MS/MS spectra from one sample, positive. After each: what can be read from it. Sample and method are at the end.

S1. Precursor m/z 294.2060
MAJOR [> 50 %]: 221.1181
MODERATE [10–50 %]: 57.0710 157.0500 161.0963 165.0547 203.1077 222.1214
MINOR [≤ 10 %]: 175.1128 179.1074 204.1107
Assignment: The ion is C17H28NO3+. (p = 1.00). Elutes at 652 s.
Peak formulas, by exact mass: m/z 57.0710 C4H9+; m/z 161.0963 C11H13O+ (loss of C6H15NO2); m/z 165.0547 C9H9O3+ (loss of C8H19N); m/z 221.1181 C13H17O3+ (loss of C4H11N)

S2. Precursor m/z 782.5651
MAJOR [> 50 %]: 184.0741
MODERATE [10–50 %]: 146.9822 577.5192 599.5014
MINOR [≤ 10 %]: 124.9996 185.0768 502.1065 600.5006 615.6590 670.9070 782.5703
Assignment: The ion is C42H82NNaO8P+. Class: Glycerophospholipids. (p = 0.97). Elutes at 644 s.
Peak formulas, by exact mass: m/z 146.9822 C2H5NaO4P+; m/z 782.5703 C42H82NNaO8P+ (precursor)

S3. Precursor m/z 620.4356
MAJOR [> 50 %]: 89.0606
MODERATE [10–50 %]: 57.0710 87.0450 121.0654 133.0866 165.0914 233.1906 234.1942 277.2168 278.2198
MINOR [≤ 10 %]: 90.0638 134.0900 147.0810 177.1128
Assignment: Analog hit: Nonoxynol-9 | CCCCCCCCCc1ccc(OCCOCCOCCOCCOCCOCCOCCOCCOCCO)cc1 | [M+NH4]+ | delta -14.0157 | -CH2. That gives C32H58O10 ([M+NH4]+). Treat the relationship as a lead only. Elutes at 651 s.
Peak formulas, by exact mass: m/z 57.0710 C4H9+; m/z 87.0450 C4H7O2+; m/z 89.0606 C4H9O2+; m/z 121.0654 C8H9O+; m/z 133.0866 C6H13O3+; m/z 147.0810 C10H11O+; m/z 165.0914 C10H13O2+; m/z 177.1128 C8H17O4+; m/z 233.1906 C16H25O+; m/z 277.2168 C18H29O2+

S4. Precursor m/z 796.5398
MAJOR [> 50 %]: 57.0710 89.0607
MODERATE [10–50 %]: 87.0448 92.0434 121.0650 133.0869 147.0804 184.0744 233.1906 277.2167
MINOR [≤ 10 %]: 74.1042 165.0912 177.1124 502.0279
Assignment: C40H78NO14+; most likely C40H74O14 as [M+NH4]+. No structure assigned. (p = 0.90). Elutes at 641 s.
Candidates for C40H74O14 [M+NH4]+, with the chance of each: 49% Triton X-100.13, CC(C)(C)CC(C)(C)c1ccc(OCCOCCOCCOCCOCCOCCOCCOCCOCCOCCOCCOCCOCCO)cc1; 20% CCCCCCCCc1ccc(OCCOCCOCCOCCOCCOCCOCCOCCOCCOCCOCCOCCOCCO)cc1; 31% none of these
Peak formulas, by exact mass: m/z 57.0710 C4H9+; m/z 87.0448 C4H7O2+; m/z 89.0607 C4H9O2+; m/z 121.0650 C8H9O+; m/z 133.0869 C6H13O3+; m/z 147.0804 C10H11O+; m/z 165.0912 C10H13O2+; m/z 177.1124 C8H17O4+; m/z 184.0744 C9H12O4+•; m/z 233.1906 C16H25O+; m/z 277.2167 C18H29O2+

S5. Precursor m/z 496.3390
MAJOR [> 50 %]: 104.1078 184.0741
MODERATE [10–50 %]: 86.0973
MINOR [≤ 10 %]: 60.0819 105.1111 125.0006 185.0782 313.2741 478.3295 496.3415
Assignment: LPC 16:0, C24H50NO7P, [M+H]+; lysophosphatidylcholine by its class-specific fragments. Branching and the place of the chain on the backbone are not determined. Elutes at 646 s.
Peak formulas, by exact mass: m/z 60.0819 C3H10N+; m/z 86.0973 C5H12N+; m/z 104.1078 C5H14NO+; m/z 184.0741 C5H15NO4P+; m/z 478.3295 C24H49NO6P+ (loss of H2O); m/z 496.3415 C24H51NO7P+ (precursor)

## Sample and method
Organism: Homo sapiens
Acquired on: Q Exactive
Material: cultured cells
Project: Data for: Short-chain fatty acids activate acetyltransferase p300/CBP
